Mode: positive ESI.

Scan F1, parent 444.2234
  215.107;45 <C14H15O2+>
  243.102;45 <C15H15O3+>
  257.117;59
  275.128;55
  285.112;56
  303.123;68
  317.139;82 <C18H21O5+ (C3H13NO4 lost)>
  335.149;77 <C18H23O6+ (C3H11NO3 lost)>
  345.133;52 <C19H21O6+ (C2H13NO3 lost)>
  349.165;60 <C19H25O6+ (C2H9NO3 lost)>
  363.144;97 <C19H23O7+ (C2H11NO2 lost)>
  367.176;50 <C19H27O7+ (C2H7NO2 lost)>
  377.159;59 <C20H25O7+ (CH9NO2 lost)>
  395.170;100 <C20H27O8+ (CH7NO lost)>
Annotation: Ion C21H34NO9+, likely [M+NH4]+ of C21H30O9; structure open. (p = 0.96). Elutes at 524 s.

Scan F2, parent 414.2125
  217.123;30 <C14H17O2+ (C6H15NO6 lost)>
  227.107;41 <C15H15O2+ (C5H17NO6 lost)>
  245.117;46
  259.133;63
  273.112;40
  287.128;69 <C17H19O4+ (C3H13NO4 lost)>
  305.138;60 <C17H21O5+ (C3H11NO3 lost)>
  315.123;32 <C18H19O5+ (C2H13NO3 lost)>
  319.154;65 <C18H23O5+ (C2H9NO3 lost)>
  333.133;54 <C18H21O6+ (C2H11NO2 lost)>
  337.165;42 <C18H25O6+ (C2H7NO2 lost)>
  347.149;51 <C19H23O6+ (CH9NO2 lost)>
  365.160;100 <C19H25O7+ (CH7NO lost)>
  379.174;33 <C20H27O7+ (H2O + NH3 lost)>
Annotation: Ion C20H32NO8+, likely [M+NH4]+ of C20H28O8; structure open. (p = 0.98). Elutes at 514 s.

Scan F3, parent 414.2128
  227.107;37 <C15H15O2+ (C5H17NO6 lost)>
  245.118;44
  259.133;58
  273.112;36
  277.144;29 <C16H21O4+ (C4H11NO4 lost)>
  287.128;67 <C17H19O4+ (C3H13NO4 lost)>
  305.139;56 <C17H21O5+ (C3H11NO3 lost)>
  315.123;37 <C18H19O5+ (C2H13NO3 lost)>
  319.154;64 <C18H23O5+ (C2H9NO3 lost)>
  333.134;51 <C18H21O6+ (C2H11NO2 lost)>
  337.165;38 <C18H25O6+ (C2H7NO2 lost)>
  347.149;56 <C19H23O6+ (CH9NO2 lost)>
  365.160;100 <C19H25O7+ (CH7NO lost)>
  379.175;36 <C20H27O7+ (H2O + NH3 lost)>
Annotation: Ion C20H32NO8+, likely [M+NH4]+ of C20H28O8; structure open. (p = 1.00). Elutes at 502 s.

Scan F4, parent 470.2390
  283.133;68
  301.144;56
  315.160;54
  329.139;62
  343.155;91 <C20H23O5+ (C3H13NO4 lost)>
  361.128;70
  361.165;70 <C20H25O6+ (C3H11NO3 lost)>
  371.149;63 <C21H23O6+ (C2H13NO3 lost)>
  375.181;62 <C21H27O6+ (C2H9NO3 lost)>
  389.160;73 <C21H25O7+ (C2H11NO2 lost)>
  393.192;56 <C21H29O7+ (C2H7NO2 lost)>
  403.176;83 <C22H27O7+ (CH9NO2 lost)>
  421.147;72
  421.187;100 <C22H29O8+ (CH7NO lost)>
Annotation: Composition C23H36NO9+; not identified further. (p = 0.99). Elutes at 510 s.

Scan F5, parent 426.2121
  229.123;38 <C15H17O2+ (C6H15NO6 lost)>
  257.117;45
  271.133;62
  285.112;36
  289.144;36 <C17H21O4+ (C4H11NO4 lost)>
  299.128;67 <C18H19O4+ (C3H13NO4 lost)>
  303.159;36 <C18H23O4+ (C3H9NO4 lost)>
  317.139;66 <C18H21O5+ (C3H11NO3 lost)>
  331.154;63 <C19H23O5+ (C2H9NO3 lost)>
  345.134;54 <C19H21O6+ (C2H11NO2 lost)>
  349.165;53 <C19H25O6+ (C2H7NO2 lost)>
  359.149;53 <C20H23O6+ (CH9NO2 lost)>
  377.159;100 <C20H25O7+ (CH7NO lost)>
  409.184;40
Annotation: Ion C21H32NO8+, likely [M+NH4]+ of C21H28O8; structure open. (p = 0.97). Elutes at 525 s.

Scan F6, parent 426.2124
  145.101;46 <C11H13+>
  169.101;64 <C13H13+>
  187.112;81 <C13H15O+>
  211.112;44 <C15H15O+>
  229.123;54 <C15H17O2+ (C6H15NO6 lost)>
  257.117;43
  271.133;59
  299.128;63 <C18H19O4+ (C3H13NO4 lost)>
  317.139;66 <C18H21O5+ (C3H11NO3 lost)>
  331.154;73 <C19H23O5+ (C2H9NO3 lost)>
  349.165;58 <C19H25O6+ (C2H7NO2 lost)>
  359.149;56 <C20H23O6+ (CH9NO2 lost)>
  377.159;100 <C20H25O7+ (CH7NO lost)>
  409.186;43 <C21H29O8+ (NH3 lost)>
Annotation: Ion C21H32NO8+, likely [M+NH4]+ of C21H28O8; structure open. (p = 0.94). Elutes at 511 s.

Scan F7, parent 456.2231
  241.123;40 <C16H17O2+>
  269.118;48
  287.128;55
  301.144;47
  315.123;46
  329.138;73 <C19H21O5+ (C3H13NO4 lost)>
  347.149;74 <C19H23O6+ (C3H11NO3 lost)>
  357.133;39 <C20H21O6+ (C2H13NO3 lost)>
  361.164;59 <C20H25O6+ (C2H9NO3 lost)>
  375.144;63 <C20H23O7+ (C2H11NO2 lost)>
  379.175;59 <C20H27O7+ (C2H7NO2 lost)>
  389.159;58 <C21H25O7+ (CH9NO2 lost)>
  407.170;100 <C21H27O8+ (CH7NO lost)>
  421.180;42
Annotation: Ion C22H34NO9+, likely [M+NH4]+ of C22H30O9; structure open. (p = 0.99). Elutes at 519 s.

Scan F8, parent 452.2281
  283.133;43
  297.149;54
  315.160;32 <C19H23O4+ (C4H11NO4 lost)>
  325.144;60 <C20H21O4+ (C3H13NO4 lost)>
  329.175;34 <C20H25O4+ (C3H9NO4 lost)>
  339.159;31 <C21H23O4+ (C2H11NO4 lost)>
  343.154;54 <C20H23O5+ (C3H11NO3 lost)>
  357.170;75 <C21H25O5+ (C2H9NO3 lost)>
  371.149;38 <C21H23O6+ (C2H11NO2 lost)>
  375.181;47 <C21H27O6+ (C2H7NO2 lost)>
  385.164;51 <C22H25O6+ (CH9NO2 lost)>
  403.175;100 <C22H27O7+ (CH7NO lost)>
  417.188;53
  435.202;54 <C23H31O8+ (NH3 lost)>
Annotation: Ion C23H34NO8+, likely [M+NH4]+ of C23H30O8; structure open. Likely class: Prenol lipids. (p = 0.96). Elutes at 526 s.

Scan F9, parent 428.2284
  241.123;48
  259.133;46
  273.149;55
  287.128;46
  301.144;75 <C18H21O4+ (C3H13NO4 lost)>
  319.117;40
  319.154;65 <C18H23O5+ (C3H11NO3 lost)>
  329.139;47 <C19H21O5+ (C2H13NO3 lost)>
  333.170;66 <C19H25O5+ (C2H9NO3 lost)>
  347.149;58 <C19H23O6+ (C2H11NO2 lost)>
  361.165;79 <C20H25O6+ (CH9NO2 lost)>
  379.137;42
  379.176;100 <C20H27O7+ (CH7NO lost)>
  393.192;43 <C21H29O7+ (H2O + NH3 lost)>
Annotation: Ion C21H34NO8+, likely [M+NH4]+ of C21H30O8; structure open. (p = 1.00). Elutes at 515 s.

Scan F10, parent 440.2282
  243.138;34 <C16H19O2+ (C6H15NO6 lost)>
  253.123;33
  271.133;41
  285.149;49
  299.128;36
  313.144;59 <C19H21O4+ (C3H13NO4 lost)>
  331.154;60 <C19H23O5+ (C3H11NO3 lost)>
  345.170;69 <C20H25O5+ (C2H9NO3 lost)>
  359.149;45 <C20H23O6+ (C2H11NO2 lost)>
  363.181;41 <C20H27O6+ (C2H7NO2 lost)>
  373.165;68 <C21H25O6+ (CH9NO2 lost)>
  391.176;100 <C21H27O7+ (CH7NO lost)>
  405.191;49 <C22H29O7+ (H2O + NH3 lost)>
  423.205;44
Annotation: Ion C22H34NO8+, likely [M+NH4]+ of C22H30O8; structure open. (p = 0.98). Elutes at 523 s.

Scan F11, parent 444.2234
  257.117;60
  261.112;48
  275.128;61
  285.112;53
  289.143;48
  303.123;68
  317.139;82 <C18H21O5+ (C3H13NO4 lost)>
  335.149;90 <C18H23O6+ (C3H11NO3 lost)>
  345.133;54 <C19H21O6+ (C2H13NO3 lost)>
  349.165;63 <C19H25O6+ (C2H9NO3 lost)>
  363.144;70 <C19H23O7+ (C2H11NO2 lost)>
  367.176;51 <C19H27O7+ (C2H7NO2 lost)>
  377.159;78 <C20H25O7+ (CH9NO2 lost)>
  395.171;100 <C20H27O8+ (CH7NO lost)>
Annotation: Ion C21H34NO9+, likely [M+NH4]+ of C21H30O9; structure open. (p = 0.99). Elutes at 503 s.

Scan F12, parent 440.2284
  161.096;60 <C11H13O+>
  271.133;43
  285.149;50
  299.128;34
  313.144;66 <C19H21O4+ (C3H13NO4 lost)>
  331.154;51 <C19H23O5+ (C3H11NO3 lost)>
  341.139;32 <C20H21O5+ (C2H13NO3 lost)>
  345.170;69 <C20H25O5+ (C2H9NO3 lost)>
  359.149;42 <C20H23O6+ (C2H11NO2 lost)>
  363.181;38 <C20H27O6+ (C2H7NO2 lost)>
  373.165;66 <C21H25O6+ (CH9NO2 lost)>
  391.175;100 <C21H27O7+ (CH7NO lost)>
  405.191;53 <C22H29O7+ (H2O + NH3 lost)>
  423.206;33
Annotation: Ion C22H34NO8+, likely [M+NH4]+ of C22H30O8; structure open. (p = 0.97). Elutes at 517 s.

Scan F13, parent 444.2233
  215.107;45 <C14H15O2+>
  243.102;43 <C15H15O3+>
  257.117;52
  275.128;50
  285.112;45
  303.123;58
  317.139;73 <C18H21O5+ (C3H13NO4 lost)>
  335.149;69 <C18H23O6+ (C3H11NO3 lost)>
  345.133;51 <C19H21O6+ (C2H13NO3 lost)>
  349.165;48 <C19H25O6+ (C2H9NO3 lost)>
  363.144;84 <C19H23O7+ (C2H11NO2 lost)>
  367.176;44 <C19H27O7+ (C2H7NO2 lost)>
  377.159;53 <C20H25O7+ (CH9NO2 lost)>
  395.171;100 <C20H27O8+ (CH7NO lost)>
Annotation: Ion C21H34NO9+, likely [M+NH4]+ of C21H30O9; structure open. (p = 0.98). Elutes at 517 s.

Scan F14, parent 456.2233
  227.108;43 <C15H15O2+>
  259.133;42 <C16H19O3+ (C6H15NO6 lost)>
  269.117;47
  287.128;71
  301.144;51
  315.123;64
  319.154;40 <C18H23O5+ (C4H11NO4 lost)>
  329.138;72 <C19H21O5+ (C3H13NO4 lost)>
  347.149;95 <C19H23O6+ (C3H11NO3 lost)>
  361.165;52 <C20H25O6+ (C2H9NO3 lost)>
  375.144;65 <C20H23O7+ (C2H11NO2 lost)>
  379.176;61 <C20H27O7+ (C2H7NO2 lost)>
  389.159;55
  407.170;100 <C21H27O8+ (CH7NO lost)>
Annotation: Ion C22H34NO9+, likely [M+NH4]+ of C22H30O9; structure open. (p = 0.99). Elutes at 527 s.

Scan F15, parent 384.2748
  91.054;96 <C7H7+>
  93.070;72 <C7H9+>
  105.070;84 <C8H9+>
  117.070;95 <C9H9+>
  119.086;84 <C9H11+>
  131.086;100 <C10H11+>
  133.101;71 <C10H13+>
  143.086;68 <C11H11+>
  145.101;86 <C11H13+>
  147.117;94 <C11H15+>
  157.101;80 <C12H13+>
  159.117;70 <C12H15+>
  183.117;80 <C14H15+>
  335.149;78
Annotation: Ion C21H38NO5+, likely [M+NH4]+ of C21H34O5; structure open. (p = 0.95). Elutes at 514 s.

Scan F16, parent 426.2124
  229.123;27 <C15H17O2+ (C6H15NO6 lost)>
  257.117;33
  271.133;44
  285.112;27
  289.144;27 <C17H21O4+ (C4H11NO4 lost)>
  299.128;44 <C18H19O4+ (C3H13NO4 lost)>
  317.139;54 <C18H21O5+ (C3H11NO3 lost)>
  331.154;58 <C19H23O5+ (C2H9NO3 lost)>
  345.133;46 <C19H21O6+ (C2H11NO2 lost)>
  349.165;40 <C19H25O6+ (C2H7NO2 lost)>
  359.149;46 <C20H23O6+ (CH9NO2 lost)>
  377.159;100 <C20H25O7+ (CH7NO lost)>
  391.175;33 <C21H27O7+ (H2O + NH3 lost)>
  409.186;33 <C21H29O8+ (NH3 lost)>
Annotation: Ion C21H32NO8+, likely [M+NH4]+ of C21H28O8; structure open. (p = 0.93). Elutes at 503 s.

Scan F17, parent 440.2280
  267.138;31
  271.133;39
  285.149;53
  313.144;73 <C19H21O4+ (C3H13NO4 lost)>
  327.159;37 <C20H23O4+ (C2H11NO4 lost)>
  331.154;55 <C19H23O5+ (C3H11NO3 lost)>
  341.139;34 <C20H21O5+ (C2H13NO3 lost)>
  345.170;76 <C20H25O5+ (C2H9NO3 lost)>
  359.149;46 <C20H23O6+ (C2H11NO2 lost)>
  363.181;41 <C20H27O6+ (C2H7NO2 lost)>
  373.165;75 <C21H25O6+ (CH9NO2 lost)>
  391.176;100 <C21H27O7+ (CH7NO lost)>
  405.192;59 <C22H29O7+ (H2O + NH3 lost)>
  423.207;40
Annotation: Ion C22H34NO8+, likely [M+NH4]+ of C22H30O8; structure open. (p = 0.98). Elutes at 510 s.

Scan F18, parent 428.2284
  241.123;46
  259.133;48
  273.149;51
  301.144;77 <C18H21O4+ (C3H13NO4 lost)>
  319.117;44
  319.154;57 <C18H23O5+ (C3H11NO3 lost)>
  329.139;45 <C19H21O5+ (C2H13NO3 lost)>
  333.170;70 <C19H25O5+ (C2H9NO3 lost)>
  347.149;53 <C19H23O6+ (C2H11NO2 lost)>
  351.144;41 <C18H23O7+ (C3H11NO lost)>
  361.165;73 <C20H25O6+ (CH9NO2 lost)>
  379.137;48
  379.176;100 <C20H27O7+ (CH7NO lost)>
  393.191;43 <C21H29O7+ (H2O + NH3 lost)>
Annotation: Ion C21H34NO8+, likely [M+NH4]+ of C21H30O8; structure open. (p = 1.00). Elutes at 509 s.

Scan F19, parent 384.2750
  91.054;52 <C7H7+>
  93.070;37 <C7H9+>
  105.070;67 <C8H9+>
  119.086;66 <C9H11+>
  131.086;41 <C10H11+>
  143.086;36 <C11H11+>
  145.101;62 <C11H13+>
  147.117;100 <C11H15+>
  157.101;35 <C12H13+>
  169.101;43 <C13H13+>
  187.112;43 <C13H15O+ (C8H23NO4 lost)>
  205.123;52 <C13H17O2+ (C8H21NO3 lost)>
  299.201;47 <C20H27O2+ (CH11NO3 lost)>
  335.150;37
Annotation: Ion C21H38NO5+, likely [M+NH4]+ of C21H34O5; structure open. (p = 0.98). Elutes at 502 s.

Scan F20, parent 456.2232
  175.112;42 <C12H15O+>
  227.107;39 <C15H15O2+>
  269.118;48
  287.128;61
  297.112;39
  301.144;59
  315.123;57
  329.139;70 <C19H21O5+ (C3H13NO4 lost)>
  347.149;77 <C19H23O6+ (C3H11NO3 lost)>
  361.165;57 <C20H25O6+ (C2H9NO3 lost)>
  375.144;63 <C20H23O7+ (C2H11NO2 lost)>
  379.176;48 <C20H27O7+ (C2H7NO2 lost)>
  389.159;63 <C21H25O7+ (CH9NO2 lost)>
  407.170;100 <C21H27O8+ (CH7NO lost)>
Annotation: Ion C22H34NO9+, likely [M+NH4]+ of C22H30O9; structure open. (p = 0.98). Elutes at 512 s.

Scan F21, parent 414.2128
  181.122;76 <C11H17O2+>
  227.107;44 <C15H15O2+ (C5H17NO6 lost)>
  245.118;53
  259.133;58
  273.112;40
  277.144;35 <C16H21O4+ (C4H11NO4 lost)>
  287.128;67 <C17H19O4+ (C3H13NO4 lost)>
  305.139;75 <C17H21O5+ (C3H11NO3 lost)>
  315.123;33 <C18H19O5+ (C2H13NO3 lost)>
  319.154;58 <C18H23O5+ (C2H9NO3 lost)>
  333.133;51 <C18H21O6+ (C2H11NO2 lost)>
  337.165;51 <C18H25O6+ (C2H7NO2 lost)>
  347.149;53 <C19H23O6+ (CH9NO2 lost)>
  365.159;100 <C19H25O7+ (CH7NO lost)>
Annotation: Ion C20H32NO8+, likely [M+NH4]+ of C20H28O8; structure open. (p = 0.97). Elutes at 523 s.

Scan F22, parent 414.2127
  227.107;38 <C15H15O2+ (C5H17NO6 lost)>
  245.118;43
  259.133;50
  273.112;37
  277.144;34 <C16H21O4+ (C4H11NO4 lost)>
  287.128;60 <C17H19O4+ (C3H13NO4 lost)>
  305.139;64 <C17H21O5+ (C3H11NO3 lost)>
  315.123;33 <C18H19O5+ (C2H13NO3 lost)>
  319.154;56 <C18H23O5+ (C2H9NO3 lost)>
  333.134;44 <C18H21O6+ (C2H11NO2 lost)>
  337.165;40 <C18H25O6+ (C2H7NO2 lost)>
  347.149;54 <C19H23O6+ (CH9NO2 lost)>
  365.160;100 <C19H25O7+ (CH7NO lost)>
  379.175;29 <C20H27O7+ (H2O + NH3 lost)>
Annotation: Ion C20H32NO8+, likely [M+NH4]+ of C20H28O8; structure open. (p = 0.98). Elutes at 508 s.

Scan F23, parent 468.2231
  253.123;37 <C17H17O2+>
  281.117;37
  295.133;39
  299.128;43
  313.144;51
  331.122;39
  341.139;58 <C20H21O5+ (C3H13NO4 lost)>
  359.149;60 <C20H23O6+ (C3H11NO3 lost)>
  373.165;65 <C21H25O6+ (C2H9NO3 lost)>
  387.144;43 <C21H23O7+ (C2H11NO2 lost)>
  391.177;51 <C21H27O7+ (C2H7NO2 lost)>
  395.103;88
  401.159;55 <C22H25O7+ (CH9NO2 lost)>
  419.170;100 <C22H27O8+ (CH7NO lost)>
Annotation: Ion C23H34NO9+, likely [M+NH4]+ of C23H30O9; structure open. (p = 0.94). Elutes at 504 s.

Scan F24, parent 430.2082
  243.102;43
  261.112;62
  271.097;42
  275.128;51
  289.107;59
  303.123;70 <C17H19O5+ (C3H13NO4 lost)>
  303.159;46 <C18H23O4+ (C2H9NO5 lost)>
  321.133;79 <C17H21O6+ (C3H11NO3 lost)>
  335.149;53 <C18H23O6+ (C2H9NO3 lost)>
  349.129;73 <C18H21O7+ (C2H11NO2 lost)>
  353.160;51 <C18H25O7+ (C2H7NO2 lost)>
  363.143;49 <C19H23O7+ (CH9NO2 lost)>
  363.181;42
  381.154;100 <C19H25O8+ (CH7NO lost)>
Annotation: Ion C20H32NO9+, likely [M+NH4]+ of C20H28O9; structure open. (p = 0.97). Elutes at 502 s.

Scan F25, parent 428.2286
  241.123;52
  259.133;48
  269.118;33
  273.149;55
  287.128;53
  301.144;74 <C18H21O4+ (C3H13NO4 lost)>
  319.154;78 <C18H23O5+ (C3H11NO3 lost)>
  329.138;42 <C19H21O5+ (C2H13NO3 lost)>
  333.170;68 <C19H25O5+ (C2H9NO3 lost)>
  347.149;60 <C19H23O6+ (C2H11NO2 lost)>
  351.181;38 <C19H27O6+ (C2H7NO2 lost)>
  361.165;68 <C20H25O6+ (CH9NO2 lost)>
  379.175;100 <C20H27O7+ (CH7NO lost)>
  393.192;38 <C21H29O7+ (H2O + NH3 lost)>
Annotation: Ion C21H34NO8+, likely [M+NH4]+ of C21H30O8; structure open. (p = 1.00). Elutes at 527 s.

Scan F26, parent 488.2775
  86.097;22 <C5H12N+>
  104.107;90 <C5H14NO+>
  125.000;8 <C2H6O4P+>
  184.074;100 <C5H15NO4P+>
  287.129;3
  301.144;4
  329.139;4
  361.166;5
  379.138;3
  389.162;5
  407.177;4
  421.192;4
  470.268;8 <C24H41NO6P+ (H2O lost)>
  488.279;14 <precursor>
Annotation: lysophosphatidylcholine; LPC 16:4; C24H42NO7P; [M+H]+. Elutes at 517 s.

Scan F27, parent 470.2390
  283.133;50
  301.144;51
  315.159;55
  325.144;44 <C20H21O4+ (C3H15NO5 lost)>
  329.139;54
  343.154;79 <C20H23O5+ (C3H13NO4 lost)>
  361.127;45
  361.165;68 <C20H25O6+ (C3H11NO3 lost)>
  371.149;47 <C21H23O6+ (C2H13NO3 lost)>
  375.181;57 <C21H27O6+ (C2H9NO3 lost)>
  389.160;59 <C21H25O7+ (C2H11NO2 lost)>
  403.176;71 <C22H27O7+ (CH9NO2 lost)>
  421.186;100 <C22H29O8+ (CH7NO lost)>
  435.201;43 <C23H31O8+ (H2O + NH3 lost)>
Annotation: Composition C23H36NO9+; not identified further. (p = 0.99). Elutes at 522 s.

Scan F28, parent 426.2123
  229.123;37 <C15H17O2+ (C6H15NO6 lost)>
  243.138;36 <C16H19O2+ (C5H13NO6 lost)>
  257.117;47
  271.133;54
  289.144;35 <C17H21O4+ (C4H11NO4 lost)>
  299.128;57 <C18H19O4+ (C3H13NO4 lost)>
  317.139;61 <C18H21O5+ (C3H11NO3 lost)>
  331.154;72 <C19H23O5+ (C2H9NO3 lost)>
  345.133;46 <C19H21O6+ (C2H11NO2 lost)>
  349.165;59 <C19H25O6+ (C2H7NO2 lost)>
  359.149;54 <C20H23O6+ (CH9NO2 lost)>
  377.160;100 <C20H25O7+ (CH7NO lost)>
  391.174;39 <C21H27O7+ (H2O + NH3 lost)>
  409.185;43 <C21H29O8+ (NH3 lost)>
Annotation: Ion C21H32NO8+, likely [M+NH4]+ of C21H28O8; structure open. (p = 0.99). Elutes at 518 s.

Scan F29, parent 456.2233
  241.123;37 <C16H17O2+>
  269.118;46
  287.128;51
  301.144;50
  315.123;44
  329.139;69 <C19H21O5+ (C3H13NO4 lost)>
  347.149;70 <C19H23O6+ (C3H11NO3 lost)>
  357.134;37 <C20H21O6+ (C2H13NO3 lost)>
  361.165;57 <C20H25O6+ (C2H9NO3 lost)>
  375.144;54 <C20H23O7+ (C2H11NO2 lost)>
  379.176;47 <C20H27O7+ (C2H7NO2 lost)>
  389.159;64 <C21H25O7+ (CH9NO2 lost)>
  407.171;100 <C21H27O8+ (CH7NO lost)>
  421.182;42
Annotation: Ion C22H34NO9+, likely [M+NH4]+ of C22H30O9; structure open. (p = 0.97). Elutes at 506 s.

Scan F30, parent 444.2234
  257.117;61
  275.128;58
  285.112;51
  289.107;47
  289.144;47
  303.123;65
  317.139;86 <C18H21O5+ (C3H13NO4 lost)>
  335.149;89 <C18H23O6+ (C3H11NO3 lost)>
  345.133;54 <C19H21O6+ (C2H13NO3 lost)>
  349.165;51 <C19H25O6+ (C2H9NO3 lost)>
  363.144;78 <C19H23O7+ (C2H11NO2 lost)>
  367.176;49 <C19H27O7+ (C2H7NO2 lost)>
  377.159;70 <C20H25O7+ (CH9NO2 lost)>
  395.171;100 <C20H27O8+ (CH7NO lost)>
Annotation: Ion C21H34NO9+, likely [M+NH4]+ of C21H30O9; structure open. (p = 0.99). Elutes at 511 s.

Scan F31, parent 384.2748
  79.054;51 <C6H7+>
  91.054;84 <C7H7+>
  93.070;66 <C7H9+>
  117.070;100 <C9H9+>
  119.086;57 <C9H11+>
  121.101;56 <C9H13+>
  131.086;81 <C10H11+>
  133.101;87 <C10H13+>
  145.101;55 <C11H13+>
  157.101;68 <C12H13+>
  159.117;57 <C12H15+>
  161.096;74 <C11H13O+>
  183.117;72 <C14H15+>
  201.127;74 <C14H17O+ (C7H21NO4 lost)>
Annotation: Ion C21H38NO5+, likely [M+NH4]+ of C21H34O5; structure open. (p = 0.98). Elutes at 520 s.

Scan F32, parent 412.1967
  243.102;43
  257.117;58
  285.112;54 <C17H17O4+ (C3H13NO4 lost)>
  285.149;45 <C18H21O3+ (C2H9NO5 lost)>
  303.123;65 <C17H19O5+ (C3H11NO3 lost)>
  317.139;66 <C18H21O5+ (C2H9NO3 lost)>
  317.175;44 <C19H25O4+ (CH5NO4 lost)>
  335.149;53 <C18H23O6+ (C2H7NO2 lost)>
  345.133;43 <C19H21O6+ (CH9NO2 lost)>
  345.170;57
  363.144;100 <C19H23O7+ (CH7NO lost)>
  363.182;54
  377.197;42
  395.169;42
Annotation: Ion C20H30NO8+, likely [M+NH4]+ of C20H26O8; structure open. (p = 0.96). Elutes at 501 s.

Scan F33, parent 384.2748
  91.054;92 <C7H7+>
  93.070;60 <C7H9+>
  105.070;60 <C8H9+>
  117.070;97 <C9H9+>
  119.086;66 <C9H11+>
  131.086;100 <C10H11+>
  133.101;67 <C10H13+>
  143.086;66 <C11H11+>
  145.101;66 <C11H13+>
  157.101;85 <C12H13+>
  159.117;70 <C12H15+>
  161.096;59 <C11H13O+>
  183.117;76 <C14H15+>
  201.128;64 <C14H17O+ (C7H21NO4 lost)>
Annotation: Ion C21H38NO5+, likely [M+NH4]+ of C21H34O5; structure open. (p = 0.97). Elutes at 526 s.

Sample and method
Source given for the study: Ocean Environmental Samples
Acquired on: Q Exactive
Sample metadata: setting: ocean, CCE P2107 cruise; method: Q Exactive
Data set: 220420 CCEP2107JA EnvMetabOrbi
Accession: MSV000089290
